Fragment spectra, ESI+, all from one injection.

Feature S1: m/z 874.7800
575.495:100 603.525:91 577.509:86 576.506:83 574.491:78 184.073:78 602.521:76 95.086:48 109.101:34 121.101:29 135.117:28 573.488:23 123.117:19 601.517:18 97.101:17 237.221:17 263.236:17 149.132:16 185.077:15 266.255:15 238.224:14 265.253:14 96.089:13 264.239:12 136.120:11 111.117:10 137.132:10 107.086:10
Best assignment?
Formula only (level 4): ion C55H104NO6+; adduct uncertain. RT 69.8 min.
Peak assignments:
- 95.086 C7H11+
- 97.101 C7H13+
- 107.086 C8H11+
- 109.101 C8H13+
- 111.117 C8H15+
- 121.101 C9H13+
- 123.117 C9H15+
- 135.117 C10H15+
- 137.132 C10H17+
- 149.132 C11H17+
- 237.221 C16H29O+
- 263.236 C18H31O+
- 265.253 C18H33O+
- 573.488 C37H65O4+
- 601.517 C39H69O4+

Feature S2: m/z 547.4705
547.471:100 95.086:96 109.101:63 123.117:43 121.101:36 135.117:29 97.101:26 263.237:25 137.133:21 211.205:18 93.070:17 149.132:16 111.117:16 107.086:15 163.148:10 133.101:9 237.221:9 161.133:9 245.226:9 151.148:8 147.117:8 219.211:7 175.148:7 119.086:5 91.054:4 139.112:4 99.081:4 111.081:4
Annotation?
C35H63O4+; most likely C35H64O5 as [M+H-H2O]+. No structure assigned. Likely class: Glycerolipids. Estimated probability 0.92. RT 69.8 min.
Peak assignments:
- 91.054 C7H7+
- 93.070 C7H9+
- 95.086 C7H11+
- 97.101 C7H13+
- 99.081 C6H11O+
- 107.086 C8H11+
- 109.101 C8H13+
- 111.081 C7H11O+
- 111.117 C8H15+
- 119.086 C9H11+
- 121.101 C9H13+
- 123.117 C9H15+
- 133.101 C10H13+
- 135.117 C10H15+
- 137.133 C10H17+
- 139.112 C9H15O+
- 147.117 C11H15+
- 149.132 C11H17+
- 151.148 C11H19+
- 161.133 C12H17+
- 163.148 C12H19+
- 175.148 C13H19+
- 211.205 C14H27O+
- 219.211 C16H27+
- 237.221 C16H29O+
- 245.226 C18H29+
- 263.237 C18H31O+
- 547.471 C35H63O4+ (precursor)

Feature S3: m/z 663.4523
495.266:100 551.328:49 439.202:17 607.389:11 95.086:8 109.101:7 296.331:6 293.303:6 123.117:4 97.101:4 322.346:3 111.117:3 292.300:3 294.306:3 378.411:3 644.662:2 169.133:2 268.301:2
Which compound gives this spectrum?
Formula C42H63O4P, ion [M+H]+. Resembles Tris(2,4-di-tert-butylphenyl)phosphate (CC(C)(C)c1ccc(OP(=O)(Oc2ccc(C(C)(C)C)cc2C(C)(C)C)Oc2ccc(C(C)(C)C)cc2C(C)(C)C)c(C(C)(C)C)c1) but not peak for peak; possibly an isomer. (Organic phosphoric acids and derivatives). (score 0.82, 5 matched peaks). RT 66.9 min.
Peak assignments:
- 439.202 C26H32O4P+
- 495.266 C30H40O4P+
- 551.328 C34H48O4P+
- 607.389 C38H56O4P+ (loss of C4H8)

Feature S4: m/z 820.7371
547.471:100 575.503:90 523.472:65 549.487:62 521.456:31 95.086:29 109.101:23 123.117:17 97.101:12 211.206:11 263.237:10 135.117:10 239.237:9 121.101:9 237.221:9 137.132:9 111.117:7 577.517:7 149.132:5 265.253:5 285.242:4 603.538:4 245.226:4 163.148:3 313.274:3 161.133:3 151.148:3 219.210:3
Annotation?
Lipid: TG 48:2 (C51H94O6, [M+NH4]+). RT 69.8 min.
Peak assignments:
- 95.086 C7H11+
- 97.101 C7H13+
- 109.101 C8H13+
- 111.117 C8H15+
- 121.101 C9H13+
- 123.117 C9H15+
- 135.117 C10H15+
- 137.132 C10H17+
- 149.132 C11H17+
- 211.206 C14H27O+
- 237.221 C16H29O+
- 239.237 C16H31O+
- 263.237 C18H31O+
- 265.253 C18H33O+
- 285.242 C17H33O3+
- 521.456 C33H61O4+
- 523.472 C33H63O4+
- 547.471 C35H63O4+
- 549.487 C35H65O4+
- 575.503 C37H67O4+
- 577.517 C37H69O4+

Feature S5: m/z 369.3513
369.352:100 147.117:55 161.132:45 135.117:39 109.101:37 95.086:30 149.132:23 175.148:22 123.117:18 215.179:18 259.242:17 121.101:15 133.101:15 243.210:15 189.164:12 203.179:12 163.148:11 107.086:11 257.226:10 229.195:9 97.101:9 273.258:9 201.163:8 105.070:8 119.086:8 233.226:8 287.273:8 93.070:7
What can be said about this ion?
Ion formula C27H45+; adduct and structure open. Likely class: Steroids and steroid derivatives. Estimated probability 1.00. RT 66.7 min.
Peak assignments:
- 93.070 C7H9+
- 95.086 C7H11+
- 97.101 C7H13+
- 105.070 C8H9+
- 107.086 C8H11+
- 109.101 C8H13+
- 119.086 C9H11+
- 121.101 C9H13+
- 123.117 C9H15+
- 133.101 C10H13+
- 135.117 C10H15+
- 147.117 C11H15+
- 149.132 C11H17+
- 161.132 C12H17+
- 163.148 C12H19+
- 175.148 C13H19+
- 189.164 C14H21+
- 201.163 C15H21+
- 203.179 C15H23+
- 215.179 C16H23+
- 229.195 C17H25+
- 233.226 C17H29+
- 243.210 C18H27+
- 257.226 C19H29+
- 259.242 C19H31+
- 273.258 C20H33+ (loss of C7H12)
- 287.273 C21H35+ (loss of C6H10)
- 369.352 C27H45+ (precursor)

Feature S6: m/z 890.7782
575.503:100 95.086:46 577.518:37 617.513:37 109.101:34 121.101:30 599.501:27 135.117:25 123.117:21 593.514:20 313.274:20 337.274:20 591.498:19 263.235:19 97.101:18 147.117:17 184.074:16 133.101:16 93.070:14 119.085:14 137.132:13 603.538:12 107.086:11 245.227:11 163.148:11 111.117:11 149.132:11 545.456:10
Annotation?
Ion formula probably C55H104NO7+. RT 68.0 min.
Peak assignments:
- 93.070 C7H9+
- 95.086 C7H11+
- 97.101 C7H13+
- 107.086 C8H11+
- 109.101 C8H13+
- 111.117 C8H15+
- 119.085 C9H11+
- 121.101 C9H13+
- 123.117 C9H15+
- 133.101 C10H13+
- 135.117 C10H15+
- 137.132 C10H17+
- 147.117 C11H15+
- 149.132 C11H17+
- 163.148 C12H19+
- 245.227 C18H29+
- 263.235 C18H31O+
- 313.274 C19H37O3+
- 337.274 C21H37O3+
- 545.456 C35H61O4+
- 575.503 C37H67O4+
- 577.518 C37H69O4+
- 591.498 C37H67O5+
- 593.514 C37H69O5+
- 603.538 C39H71O4+
- 617.513 C39H69O5+

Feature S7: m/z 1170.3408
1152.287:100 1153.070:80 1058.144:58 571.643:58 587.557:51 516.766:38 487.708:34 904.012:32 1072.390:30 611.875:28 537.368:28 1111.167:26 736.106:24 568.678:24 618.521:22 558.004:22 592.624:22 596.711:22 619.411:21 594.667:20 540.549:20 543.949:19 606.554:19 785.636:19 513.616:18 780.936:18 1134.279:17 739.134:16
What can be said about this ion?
No confident match or formula. RT 69.0 min.

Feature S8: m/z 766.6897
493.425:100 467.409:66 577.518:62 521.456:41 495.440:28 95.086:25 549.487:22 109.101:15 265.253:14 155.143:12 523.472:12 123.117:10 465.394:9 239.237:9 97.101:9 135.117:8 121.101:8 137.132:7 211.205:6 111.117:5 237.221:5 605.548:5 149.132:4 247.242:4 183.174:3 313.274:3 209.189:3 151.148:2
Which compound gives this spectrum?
Lipid: TG 44:1 (C47H88O6, [M+NH4]+). Sum composition; the individual chains are not resolved. RT 68.7 min.
Peak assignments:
- 95.086 C7H11+
- 97.101 C7H13+
- 109.101 C8H13+
- 111.117 C8H15+
- 121.101 C9H13+
- 123.117 C9H15+
- 135.117 C10H15+
- 137.132 C10H17+
- 155.143 C10H19O+
- 211.205 C14H27O+
- 237.221 C16H29O+
- 239.237 C16H31O+
- 265.253 C18H33O+
- 465.394 C29H53O4+
- 467.409 C29H55O4+
- 493.425 C31H57O4+
- 495.440 C31H59O4+
- 521.456 C33H61O4+
- 523.472 C33H63O4+
- 549.487 C35H65O4+
- 577.518 C37H69O4+
- 605.548 C39H73O4+

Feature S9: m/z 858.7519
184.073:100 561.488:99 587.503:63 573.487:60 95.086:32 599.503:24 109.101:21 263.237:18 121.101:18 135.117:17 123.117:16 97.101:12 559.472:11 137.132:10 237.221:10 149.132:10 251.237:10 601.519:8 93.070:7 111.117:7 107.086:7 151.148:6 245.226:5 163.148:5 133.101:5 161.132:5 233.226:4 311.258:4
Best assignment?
triacylglycerol; TG 51:4; C54H96O6; [M+NH4]+. RT 69.4 min.
Peak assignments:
- 93.070 C7H9+
- 95.086 C7H11+
- 97.101 C7H13+
- 107.086 C8H11+
- 109.101 C8H13+
- 111.117 C8H15+
- 121.101 C9H13+
- 123.117 C9H15+
- 133.101 C10H13+
- 135.117 C10H15+
- 137.132 C10H17+
- 149.132 C11H17+
- 151.148 C11H19+
- 161.132 C12H17+
- 163.148 C12H19+
- 233.226 C17H29+
- 237.221 C16H29O+
- 245.226 C18H29+
- 251.237 C17H31O+
- 263.237 C18H31O+
- 311.258 C19H35O3+
- 559.472 C36H63O4+
- 561.488 C36H65O4+
- 573.487 C37H65O4+
- 587.503 C38H67O4+
- 599.503 C39H67O4+
- 601.519 C39H69O4+

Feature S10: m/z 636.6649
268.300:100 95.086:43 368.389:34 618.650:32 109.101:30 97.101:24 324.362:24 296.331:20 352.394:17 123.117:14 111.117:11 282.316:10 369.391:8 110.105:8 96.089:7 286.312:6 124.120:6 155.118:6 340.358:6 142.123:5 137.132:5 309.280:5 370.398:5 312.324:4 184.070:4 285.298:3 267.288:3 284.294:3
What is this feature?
C42H86NO2+; most likely C42H85NO2 as [M+H]+. No structure assigned. Estimated probability 0.92. RT 66.9 min.
Peak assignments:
- 95.086 C7H11+
- 97.101 C7H13+
- 109.101 C8H13+
- 111.117 C8H15+
- 123.117 C9H15+
- 137.132 C10H17+
- 142.123 C8H16NO+
- 268.300 C18H38N+
- 282.316 C19H40N+
- 286.312 C18H40NO+
- 296.331 C20H42N+
- 309.280 C20H37O2+
- 324.362 C22H46N+
- 340.358 C22H46NO+
- 352.394 C24H50N+
- 368.389 C24H50NO+
Structure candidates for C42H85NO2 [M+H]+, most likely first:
- N-(1-hydroxyoctadecan-2-yl)tetracosanamide, CCCCCCCCCCCCCCCCCCCCCCCC(=O)NC(CO)CCCCCCCCCCCCCCCC, p=13%
- N-[(2S,3R)-3-hydroxyoctadecan-2-yl]tetracosanamide, CCCCCCCCCCCCCCCCCCCCCCCC(=O)NC(C)C(O)CCCCCCCCCCCCCCC, p=4%
- something else, p=83%

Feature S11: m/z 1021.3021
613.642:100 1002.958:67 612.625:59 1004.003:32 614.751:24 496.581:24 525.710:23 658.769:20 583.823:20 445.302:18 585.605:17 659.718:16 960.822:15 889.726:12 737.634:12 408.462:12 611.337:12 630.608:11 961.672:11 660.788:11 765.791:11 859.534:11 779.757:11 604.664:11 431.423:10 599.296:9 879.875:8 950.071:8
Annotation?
Unassigned. RT 67.4 min.

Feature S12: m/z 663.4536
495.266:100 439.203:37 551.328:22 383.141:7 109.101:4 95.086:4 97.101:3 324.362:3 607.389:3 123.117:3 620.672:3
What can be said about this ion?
C42H63O4P, seen as [M+H]+. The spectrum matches Tris(2,4-di-tert-butylphenyl)phosphate, CC(C)(C)c1ccc(OP(=O)(Oc2ccc(C(C)(C)C)cc2C(C)(C)C)Oc2ccc(C(C)(C)C)cc2C(C)(C)C)c(C(C)(C)C)c1 (MSI level 2). (Organic acids and derivatives / Organic phosphoric acids and derivatives). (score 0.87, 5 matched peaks). RT 69.1 min.
Peak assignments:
- 383.141 C22H24O4P+
- 439.203 C26H32O4P+
- 495.266 C30H40O4P+
- 551.328 C34H48O4P+
- 607.389 C38H56O4P+ (loss of C4H8)

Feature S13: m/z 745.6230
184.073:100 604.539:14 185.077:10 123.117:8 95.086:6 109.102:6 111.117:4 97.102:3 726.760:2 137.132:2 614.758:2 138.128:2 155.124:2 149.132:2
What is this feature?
Fragments are those of a sphingomyelin. Mass fits SM 37:1;O2, C42H85N2O6P, as [M+H]+. RT 67.6 min.
Peak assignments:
- 95.086 C7H11+
- 109.102 C8H13+
- 123.117 C9H15+
- 184.073 C5H15NO4P+

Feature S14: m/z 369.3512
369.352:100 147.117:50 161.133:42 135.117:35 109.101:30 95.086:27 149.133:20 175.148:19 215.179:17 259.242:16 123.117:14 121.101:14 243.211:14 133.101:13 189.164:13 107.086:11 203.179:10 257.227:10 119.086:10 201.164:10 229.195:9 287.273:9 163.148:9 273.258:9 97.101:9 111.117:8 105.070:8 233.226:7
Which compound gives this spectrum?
Ion formula C27H45+; adduct and structure open. Likely class: Steroids and steroid derivatives. Estimated probability 1.00. RT 67.9 min.
Peak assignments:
- 95.086 C7H11+
- 97.101 C7H13+
- 105.070 C8H9+
- 107.086 C8H11+
- 109.101 C8H13+
- 111.117 C8H15+
- 119.086 C9H11+
- 121.101 C9H13+
- 123.117 C9H15+
- 133.101 C10H13+
- 135.117 C10H15+
- 147.117 C11H15+
- 149.133 C11H17+
- 161.133 C12H17+
- 163.148 C12H19+
- 175.148 C13H19+
- 189.164 C14H21+
- 201.164 C15H21+
- 203.179 C15H23+
- 215.179 C16H23+
- 229.195 C17H25+
- 233.226 C17H29+
- 243.211 C18H27+
- 257.227 C19H29+
- 259.242 C19H31+
- 273.258 C20H33+ (loss of C7H12)
- 287.273 C21H35+ (loss of C6H10)
- 369.352 C27H45+ (precursor)

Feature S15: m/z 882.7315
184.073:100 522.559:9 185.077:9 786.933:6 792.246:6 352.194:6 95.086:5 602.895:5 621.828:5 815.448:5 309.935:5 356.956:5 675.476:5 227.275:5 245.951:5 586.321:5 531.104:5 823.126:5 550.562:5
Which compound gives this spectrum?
ether phosphatidylcholine; PC O-44:3; C52H100NO7P; [M+H]+. RT 67.6 min.
Peak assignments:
- 95.086 C7H11+
- 184.073 C5H15NO4P+
- 227.275 C16H35+
- 522.559 C35H72NO+

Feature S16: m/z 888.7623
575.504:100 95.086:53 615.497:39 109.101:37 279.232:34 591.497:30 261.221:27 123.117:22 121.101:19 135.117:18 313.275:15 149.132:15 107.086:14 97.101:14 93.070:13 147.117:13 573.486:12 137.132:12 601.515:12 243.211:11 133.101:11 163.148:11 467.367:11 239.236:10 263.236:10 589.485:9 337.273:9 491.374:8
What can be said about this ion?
Ion formula probably C55H102NO7+. RT 67.4 min.
Peak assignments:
- 93.070 C7H9+
- 95.086 C7H11+
- 97.101 C7H13+
- 107.086 C8H11+
- 109.101 C8H13+
- 121.101 C9H13+
- 123.117 C9H15+
- 133.101 C10H13+
- 135.117 C10H15+
- 137.132 C10H17+
- 147.117 C11H15+
- 149.132 C11H17+
- 163.148 C12H19+
- 239.236 C16H31O+
- 243.211 C18H27+
- 261.221 C18H29O+
- 263.236 C18H31O+
- 279.232 C18H31O2+
- 313.275 C19H37O3+
- 337.273 C21H37O3+
- 467.367 C35H47+
- 491.374 C30H51O5+
- 573.486 C37H65O4+
- 575.504 C37H67O4+
- 589.485 C37H65O5+
- 591.497 C37H67O5+
- 601.515 C39H69O4+
- 615.497 C39H67O5+

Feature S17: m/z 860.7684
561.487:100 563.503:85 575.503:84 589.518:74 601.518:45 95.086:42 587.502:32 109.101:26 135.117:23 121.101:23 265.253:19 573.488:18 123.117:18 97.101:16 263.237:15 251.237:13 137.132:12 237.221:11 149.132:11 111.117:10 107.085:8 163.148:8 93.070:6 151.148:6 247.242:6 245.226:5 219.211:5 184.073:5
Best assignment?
[M+NH4]+ of TG 51:3, C54H98O6 (rule-based lipid annotation). Sum composition; the individual chains are not resolved. RT 70.2 min.
Peak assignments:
- 93.070 C7H9+
- 95.086 C7H11+
- 97.101 C7H13+
- 107.085 C8H11+
- 109.101 C8H13+
- 111.117 C8H15+
- 121.101 C9H13+
- 123.117 C9H15+
- 135.117 C10H15+
- 137.132 C10H17+
- 149.132 C11H17+
- 151.148 C11H19+
- 163.148 C12H19+
- 219.211 C16H27+
- 237.221 C16H29O+
- 245.226 C18H29+
- 247.242 C18H31+
- 251.237 C17H31O+
- 263.237 C18H31O+
- 265.253 C18H33O+
- 561.487 C36H65O4+
- 563.503 C36H67O4+
- 573.488 C37H65O4+
- 575.503 C37H67O4+
- 587.502 C38H67O4+
- 589.518 C38H69O4+
- 601.518 C39H69O4+

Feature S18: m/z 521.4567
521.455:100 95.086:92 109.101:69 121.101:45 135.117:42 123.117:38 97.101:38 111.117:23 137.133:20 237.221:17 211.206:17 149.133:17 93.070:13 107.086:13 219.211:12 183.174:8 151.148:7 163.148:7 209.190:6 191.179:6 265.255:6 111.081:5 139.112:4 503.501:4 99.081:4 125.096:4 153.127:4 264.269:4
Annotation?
Ion formula C33H61O4+; adduct and structure open. Likely class: Glycerolipids. Estimated probability 1.00. RT 68.7 min.
Peak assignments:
- 93.070 C7H9+
- 95.086 C7H11+
- 97.101 C7H13+
- 99.081 C6H11O+
- 107.086 C8H11+
- 109.101 C8H13+
- 111.081 C7H11O+
- 111.117 C8H15+
- 121.101 C9H13+
- 123.117 C9H15+
- 125.096 C8H13O+
- 135.117 C10H15+
- 137.133 C10H17+
- 139.112 C9H15O+
- 149.133 C11H17+
- 151.148 C11H19+
- 163.148 C12H19+
- 183.174 C12H23O+
- 191.179 C14H23+
- 209.190 C14H25O+
- 211.206 C14H27O+
- 219.211 C16H27+
- 237.221 C16H29O+
- 521.455 C33H61O4+ (precursor)

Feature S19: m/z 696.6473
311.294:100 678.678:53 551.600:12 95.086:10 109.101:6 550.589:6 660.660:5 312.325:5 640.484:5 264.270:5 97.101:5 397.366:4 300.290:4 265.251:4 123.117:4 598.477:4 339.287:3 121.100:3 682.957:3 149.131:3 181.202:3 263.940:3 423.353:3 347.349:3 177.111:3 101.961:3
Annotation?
C43H86NO5+; most likely C43H82O5 as [M+NH4]+. No structure assigned. Likely class: Glycerolipids. Estimated probability 0.92. RT 67.0 min.
Peak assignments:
- 95.086 C7H11+
- 97.101 C7H13+
- 109.101 C8H13+
- 264.270 C18H34N+
- 265.251 C18H33O+
- 300.290 C18H38NO2+
- 311.294 C20H39O2+
- 312.325 C20H42NO+
- 397.366 C25H49O3+
- 550.589 C37H76NO+

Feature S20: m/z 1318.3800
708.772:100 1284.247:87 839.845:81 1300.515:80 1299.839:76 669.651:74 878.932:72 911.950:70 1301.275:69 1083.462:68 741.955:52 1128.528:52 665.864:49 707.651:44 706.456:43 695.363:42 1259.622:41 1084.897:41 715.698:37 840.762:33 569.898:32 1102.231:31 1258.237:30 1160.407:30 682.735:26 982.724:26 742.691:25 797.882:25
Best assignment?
Not annotated. RT 70.2 min.

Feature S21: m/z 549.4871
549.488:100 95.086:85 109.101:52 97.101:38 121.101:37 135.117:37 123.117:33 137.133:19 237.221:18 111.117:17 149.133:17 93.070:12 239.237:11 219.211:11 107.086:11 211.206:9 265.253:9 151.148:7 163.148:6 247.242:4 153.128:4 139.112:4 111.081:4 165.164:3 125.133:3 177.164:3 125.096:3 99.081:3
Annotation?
C35H65O4+; most likely C35H66O5 as [M+H-H2O]+. No structure assigned. Likely class: Glycerolipids. Estimated probability 0.92. RT 69.7 min.
Peak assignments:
- 93.070 C7H9+
- 95.086 C7H11+
- 97.101 C7H13+
- 107.086 C8H11+
- 109.101 C8H13+
- 111.081 C7H11O+
- 111.117 C8H15+
- 121.101 C9H13+
- 123.117 C9H15+
- 135.117 C10H15+
- 137.133 C10H17+
- 139.112 C9H15O+
- 149.133 C11H17+
- 151.148 C11H19+
- 153.128 C10H17O+
- 163.148 C12H19+
- 211.206 C14H27O+
- 219.211 C16H27+
- 237.221 C16H29O+
- 239.237 C16H31O+
- 247.242 C18H31+
- 265.253 C18H33O+
- 549.488 C35H65O4+ (precursor)

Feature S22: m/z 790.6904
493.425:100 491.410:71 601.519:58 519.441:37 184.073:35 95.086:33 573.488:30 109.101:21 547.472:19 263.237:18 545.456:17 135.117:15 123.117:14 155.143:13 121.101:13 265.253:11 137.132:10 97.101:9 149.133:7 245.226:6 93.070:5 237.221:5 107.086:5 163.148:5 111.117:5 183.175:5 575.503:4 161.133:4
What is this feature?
triacylglycerol; TG 46:3; C49H88O6; [M+NH4]+. RT 67.8 min.
Peak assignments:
- 93.070 C7H9+
- 95.086 C7H11+
- 97.101 C7H13+
- 107.086 C8H11+
- 109.101 C8H13+
- 111.117 C8H15+
- 121.101 C9H13+
- 123.117 C9H15+
- 135.117 C10H15+
- 137.132 C10H17+
- 149.133 C11H17+
- 155.143 C10H19O+
- 163.148 C12H19+
- 183.175 C12H23O+
- 237.221 C16H29O+
- 245.226 C18H29+
- 263.237 C18H31O+
- 265.253 C18H33O+
- 491.410 C31H55O4+
- 493.425 C31H57O4+
- 519.441 C33H59O4+
- 545.456 C35H61O4+
- 547.472 C35H63O4+
- 573.488 C37H65O4+
- 575.503 C37H67O4+
- 601.519 C39H69O4+

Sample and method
Species: Mus musculus; MERS coronavirus
Acquired on: LTQ Orbitrap Velos
This injection: method: lipidomics LC-MS/MS positive mode, LTQ Orbitrap Velos, HSS T3; dose: 5x10^4 pfu; material: lung; treatment: icMERS-CoV MA1 infection, 5x10^4 pfu; time: day 2; strain: C57BL/6J-hDPP4
Project: Mouse lung lipidome response to an icMERS coronavirus MM001
